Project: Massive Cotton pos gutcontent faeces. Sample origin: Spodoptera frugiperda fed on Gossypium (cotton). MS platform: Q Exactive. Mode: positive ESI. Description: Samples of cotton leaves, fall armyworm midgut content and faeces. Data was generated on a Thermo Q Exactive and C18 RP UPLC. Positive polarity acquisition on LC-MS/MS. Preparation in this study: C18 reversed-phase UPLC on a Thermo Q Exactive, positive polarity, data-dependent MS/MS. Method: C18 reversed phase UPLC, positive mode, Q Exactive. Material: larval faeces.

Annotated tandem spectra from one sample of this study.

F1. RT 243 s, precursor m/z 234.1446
189.087	48 [C7H13N2O4+ (C2H7N lost)]
172.061	50
171.077	10 [C7H11N2O3+ (C2H9NO lost)]
147.077	5 [C5H11N2O3+ (C4H9NO lost)]
143.082	7 [C6H11N2O2+ (C3H9NO2 lost)]
130.050	100 [C5H8NO3+]
129.066	6 [C5H9N2O2+]
84.045	12 [C4H6NO+]
Interpretation: The ion is C9H20N3O4+. Class: Carboxylic acids and derivatives.

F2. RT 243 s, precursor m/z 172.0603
148.977	8
130.967	9
130.050	100 [C5H8NO3+ (C2H2O lost)]
102.056	14 [C4H8NO2+ (C3H2O2 lost)]
84.960	9
84.045	34 [C4H6NO+ (C3H4O3 lost)]
Interpretation: The ion is C7H10NO4+. Class: Carboxylic acids and derivatives. Possibly formed in the source.

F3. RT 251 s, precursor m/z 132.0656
122.019	86
114.092	6
114.055	100 [C5H8NO2+ (H2O lost)]
99.004	34
91.058	6
90.904	31
90.056	46 [C3H8NO2+ (C2H2O lost)]
86.097	14
86.061	9 [C4H8NO+ (CH2O2 lost)]
80.993	7
72.045	70 [C3H6NO+ (C2H4O2 lost)]
52.040	6
51.900	5
Interpretation: Likely formula C5H9NO3 ([M+H]+, ion C5H10NO3+).
Ranked candidates for C5H9NO3 [M+H]+: 0.17 N-Acetyl-beta-alanine, CC(=O)NCCC(=O)O; 0.83 other

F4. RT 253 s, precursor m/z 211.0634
211.063	41 [C7H15O5S+ (precursor)]
193.053	100 [C7H13O4S+ (H2O lost)]
175.042	5 [C7H11O3S+ (2 H2O lost)]
168.016	5
147.048	14 [C6H11O2S+ (CH2O2 + H2O lost)]
139.006	6 [C3H7O4S+ (C4H8O lost)]
121.032	5 [C4H9O2S+ (C3H6O3 lost)]
120.996	59 [C3H5O3S+ (C4H10O2 lost)]
105.037	18 [C4H9OS+]
93.001	9 [C2H5O2S+]
89.024	7 [C3H5O3+]
87.027	11 [C4H7S+]
62.991	9 [CH3OS+]
55.055	38 [C4H7+]
Interpretation: Likely formula C7H14O5S ([M+H]+, ion C7H15O5S+).

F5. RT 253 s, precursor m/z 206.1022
188.092	57 [C8H14NO4+ (H2O lost)]
170.081	6 [C8H12NO3+ (2 H2O lost)]
147.051	7
146.081	100 [C6H12NO3+ (C2H4O2 lost)]
142.086	58 [C7H12NO2+ (CH2O2 + H2O lost)]
130.025	12
129.055	6 [C6H9O3+ (C2H7NO2 lost)]
104.046	8
101.060	16 [C5H9O2+]
100.076	14 [C5H10NO+]
90.055	7 [C3H8NO2+]
83.050	7 [C5H7O+]
60.045	11 [C2H6NO+]
Interpretation: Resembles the [M+H]+ spectrum of Alaremycin 2 (CC(=O)NC(C)C(=O)CCC(=O)O, m/z 188.0917); the precursor differs by +H2O. That gives C8H16NO5+. The scaffold is a hypothesis.
